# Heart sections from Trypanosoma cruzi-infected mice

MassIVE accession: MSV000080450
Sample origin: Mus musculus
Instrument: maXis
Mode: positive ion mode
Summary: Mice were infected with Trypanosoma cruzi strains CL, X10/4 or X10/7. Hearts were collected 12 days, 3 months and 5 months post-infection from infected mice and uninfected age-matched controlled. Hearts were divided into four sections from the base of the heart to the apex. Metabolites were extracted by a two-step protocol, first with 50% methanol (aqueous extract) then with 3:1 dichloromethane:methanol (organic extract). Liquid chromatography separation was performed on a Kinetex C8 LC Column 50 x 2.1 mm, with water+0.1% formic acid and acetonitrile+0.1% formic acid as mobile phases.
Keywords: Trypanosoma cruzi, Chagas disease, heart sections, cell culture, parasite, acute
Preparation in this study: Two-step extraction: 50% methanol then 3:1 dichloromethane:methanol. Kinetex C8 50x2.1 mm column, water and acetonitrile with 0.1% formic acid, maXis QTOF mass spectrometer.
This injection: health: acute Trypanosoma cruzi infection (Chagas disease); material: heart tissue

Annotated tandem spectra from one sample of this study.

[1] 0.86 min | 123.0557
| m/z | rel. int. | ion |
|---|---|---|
| 78.034 | 10 | C5H4N+ loss of CH3NO |
| 80.049 | 58 | C5H6N+ loss of HNCO |
| 81.052 | 3 |  |
| 82.059 | 1 |  |
| 96.043 | 13 | C5H6NO+ loss of HCN |
| 97.048 | 2 |  |
| 123.055 | 100 | C6H7N2O+ (precursor) |
Call: Best structure, with high confidence: Nicotinamide, NC(=O)c1cccnc1 (C6H6N2O, [M+H]+). Estimated probability 0.91.
Structure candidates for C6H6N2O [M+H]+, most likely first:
Nicotinamide, NC(=O)c1cccnc1 (91%)
other (9%)

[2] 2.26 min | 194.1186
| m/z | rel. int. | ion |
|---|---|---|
| 79.056 | 22 |  |
| 95.015 | 8 |  |
| 100.969 | 7 |  |
| 107.049 | 100 | C7H7O+ loss of C4H9NO |
| 108.085 | 8 |  |
| 108.956 | 15 |  |
| 121.056 | 9 |  |
| 135.044 | 72 | C8H7O2+ loss of C3H9N |
| 142.965 | 8 |  |
| 159.987 | 7 |  |
| 164.984 | 12 |  |
| 183.016 | 8 |  |
| 190.956 | 8 |  |
| 194.119 | 14 | C11H16NO2+ (precursor) |
Call: Ion formula C11H16NO2+; adduct and structure open. Estimated probability 0.98.

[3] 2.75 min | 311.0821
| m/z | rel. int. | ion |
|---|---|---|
| 89.072 | 24 | C3H9N2O+ |
| 92.050 | 100 | C6H6N+ |
| 93.052 | 33 |  |
| 108.045 | 50 | C6H6NO+ |
| 110.034 | 14 | C4H4N3O+ |
| 110.059 | 15 |  |
| 124.051 | 16 | C5H6N3O+ |
| 154.060 | 13 | C6H8N3O2+ |
| 156.077 | 58 | C6H10N3O2+ |
| 157.077 | 14 |  |
| 171.064 | 17 |  |
| 173.058 | 14 |  |
| 218.026 | 12 | C11H8NO2S+ loss of CH7N3O2 |
| 311.084 | 41 | C12H15N4O4S+ (precursor) |
Call: Formula C12H14N4O4S, ion [M+H]+. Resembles Sulfadimethoxine (COc1cc(NS(=O)(=O)c2ccc(N)cc2)nc(OC)n1) but not peak for peak; possibly an isomer.

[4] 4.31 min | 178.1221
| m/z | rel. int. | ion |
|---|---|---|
| 91.054 | 100 | C7H7+ loss of C4H9NO |
| 117.065 | 10 |  |
| 118.968 | 9 |  |
| 148.087 | 8 |  |
Call: Ion formula C11H16NO+; adduct and structure open. Estimated probability 0.94.
